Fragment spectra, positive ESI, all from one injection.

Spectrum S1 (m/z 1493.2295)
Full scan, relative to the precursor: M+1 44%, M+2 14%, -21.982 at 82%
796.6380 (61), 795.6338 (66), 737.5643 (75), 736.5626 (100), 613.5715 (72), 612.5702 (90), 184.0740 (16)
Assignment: Unassigned. Retention time: 16.0 min. Collision energy 30.

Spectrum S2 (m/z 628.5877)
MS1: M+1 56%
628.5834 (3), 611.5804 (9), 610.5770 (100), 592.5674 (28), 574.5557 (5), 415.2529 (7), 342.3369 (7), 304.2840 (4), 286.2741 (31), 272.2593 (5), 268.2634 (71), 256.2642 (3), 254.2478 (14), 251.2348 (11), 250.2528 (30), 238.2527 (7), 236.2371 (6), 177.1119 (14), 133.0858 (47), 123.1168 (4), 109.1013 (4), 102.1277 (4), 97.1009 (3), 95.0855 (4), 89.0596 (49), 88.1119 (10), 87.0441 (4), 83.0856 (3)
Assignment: C38H78NO5+; most likely C38H77NO5 as [M+H]+. No structure assigned. Class: Sphingolipids. Retention time: 16.0 min. Collision energy 30.
Fragment ions: m/z 88.1119 C5H14N+; m/z 123.1168 C9H15+; m/z 236.2371 C16H30N+; m/z 238.2527 C16H32N+; m/z 250.2528 C17H32N+; m/z 254.2478 C16H32NO+; m/z 268.2634 C17H34NO+; m/z 286.2741 C17H36NO2+; m/z 304.2840 C17H38NO3+; m/z 342.3369 C21H44NO2+; m/z 574.5557 C38H72NO2+ (3 H2O lost); m/z 610.5770 C38H76NO4+ (H2O lost); m/z 628.5834 precursor

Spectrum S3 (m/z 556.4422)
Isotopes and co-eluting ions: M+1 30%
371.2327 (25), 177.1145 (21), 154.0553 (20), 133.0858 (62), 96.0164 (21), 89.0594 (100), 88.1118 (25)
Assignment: Composition C28H62NO9+; not identified further. Class: Organooxygen compounds. Retention time: 16.0 min. Collision energy 30.
Fragment ions: m/z 89.0594 C4H9O2+; m/z 133.0858 C6H13O3+; m/z 177.1145 C11H15NO+•

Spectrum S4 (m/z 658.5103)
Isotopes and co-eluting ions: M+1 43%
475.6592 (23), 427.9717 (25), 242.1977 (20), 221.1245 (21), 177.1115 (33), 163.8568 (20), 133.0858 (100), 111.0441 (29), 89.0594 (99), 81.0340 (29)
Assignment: Composition C33H72NO11+; not identified further. Class: Organooxygen compounds. Retention time: 16.0 min. Collision energy 30.
Fragment ions: m/z 81.0340 C5H5O+; m/z 89.0594 C4H9O2+; m/z 111.0441 C6H7O2+; m/z 133.0858 C6H13O3+; m/z 177.1115 C8H17O4+

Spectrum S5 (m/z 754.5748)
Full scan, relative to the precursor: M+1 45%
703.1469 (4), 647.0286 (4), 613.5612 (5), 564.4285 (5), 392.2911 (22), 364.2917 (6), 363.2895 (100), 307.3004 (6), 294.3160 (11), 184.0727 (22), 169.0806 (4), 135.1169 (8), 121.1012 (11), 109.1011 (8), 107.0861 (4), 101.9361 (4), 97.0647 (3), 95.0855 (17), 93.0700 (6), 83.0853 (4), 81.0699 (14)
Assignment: Composition C43H81NO7P+; not identified further. Class: Glycerophospholipids. Retention time: 16.0 min. Collision energy 30.
Fragment ions: m/z 81.0699 C6H9+; m/z 83.0853 C6H11+; m/z 93.0700 C7H9+; m/z 95.0855 C7H11+; m/z 109.1011 C8H13+; m/z 121.1012 C9H13+; m/z 135.1169 C10H15+; m/z 184.0727 C5H15NO4P+; m/z 294.3160 C20H40N+; m/z 363.2895 C23H39O3+; m/z 392.2911 C20H43NO4P+

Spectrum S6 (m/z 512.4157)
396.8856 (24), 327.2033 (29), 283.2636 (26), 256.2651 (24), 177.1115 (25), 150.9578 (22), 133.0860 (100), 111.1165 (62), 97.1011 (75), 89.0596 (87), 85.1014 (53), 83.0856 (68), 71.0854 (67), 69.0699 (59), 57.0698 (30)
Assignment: C26H58NO8+; most likely C26H54O8 as [M+NH4]+. No structure assigned. Retention time: 16.0 min. Collision energy 30.
Structure candidates for C26H54O8 [M+NH4]+, most likely first: Dodecylheptaglycol, CCCCCCCCCCCCOCCOCCOCCOCCOCCOCCOCCO: 28%; CCCCCCCCCCCCC(O)COCCOCCOCCOCCOCCOCCO: 9%; not listed: 63%
Fragment ions: m/z 57.0698 C4H9+; m/z 69.0699 C5H9+; m/z 71.0854 C5H11+; m/z 83.0856 C6H11+; m/z 85.1014 C6H13+; m/z 89.0596 C4H9O2+; m/z 97.1011 C7H13+; m/z 111.1165 C8H15+; m/z 133.0860 C6H13O3+; m/z 177.1115 C8H17O4+

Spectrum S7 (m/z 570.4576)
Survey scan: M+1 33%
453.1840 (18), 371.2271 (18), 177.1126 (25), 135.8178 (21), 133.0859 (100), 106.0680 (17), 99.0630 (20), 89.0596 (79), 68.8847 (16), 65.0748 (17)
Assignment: C29H64NO9+; most likely C29H60O9 as [M+NH4]+. No structure assigned. Class: Organooxygen compounds. Retention time: 16.0 min. Collision energy 30.
Structure candidates for C29H60O9 [M+NH4]+, most likely first: CCCCCCCCCCCC(C)OCCOCCOCCOCCOCCOCCOCCOCCO: 26%; CCCCCCCCCCCCCOCCOCCOCCOCCOCCOCCOCCOCCO: 14%; CCCCCCCCCCC(CC)OCCOCCOCCOCCOCCOCCOCCOCCO (in silico): 4%; CCCCCCC(CCCCCC)OCCOCCOCCOCCOCCOCCOCCOCCO (in silico): 3%; not listed: 53%
Fragment ions: m/z 89.0596 C4H9O2+; m/z 133.0859 C6H13O3+; m/z 177.1126 C8H17O4+; m/z 371.2271 C16H35O9+

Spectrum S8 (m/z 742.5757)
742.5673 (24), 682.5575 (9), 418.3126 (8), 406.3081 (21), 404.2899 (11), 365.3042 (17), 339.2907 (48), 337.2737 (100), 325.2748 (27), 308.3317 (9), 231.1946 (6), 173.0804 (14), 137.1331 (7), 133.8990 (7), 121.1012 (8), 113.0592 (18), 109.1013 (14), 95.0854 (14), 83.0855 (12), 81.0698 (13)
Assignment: Composition C42H81NO7P+; not identified further. Class: Glycerophospholipids. Retention time: 16.0 min. Collision energy 30.
Fragment ions: m/z 81.0698 C6H9+; m/z 83.0855 C6H11+; m/z 95.0854 C7H11+; m/z 109.1013 C8H13+; m/z 113.0592 C6H9O2+; m/z 121.1012 C9H13+; m/z 137.1331 C10H17+; m/z 173.0804 C8H13O4+; m/z 231.1946 C13H27O3+; m/z 337.2737 C21H37O3+; m/z 339.2907 C24H37N+•; m/z 365.3042 C23H41O3+; m/z 406.3081 C21H45NO4P+; m/z 742.5673 precursor

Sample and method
Organism or sample type: Caenorhabditis elegans
MS platform: Thermo Orbitrap ID-X Tribrid
Sample: method: positive mode lipidomics, C18; genotype: osm-8(dr170) ptr-23(dr180) double mutant; time: day 1 adult; material: whole worms (day 1 adults); medium: NGM plates with OP50, 51 mM NaCl; sample source: C.Elegans tissue
Data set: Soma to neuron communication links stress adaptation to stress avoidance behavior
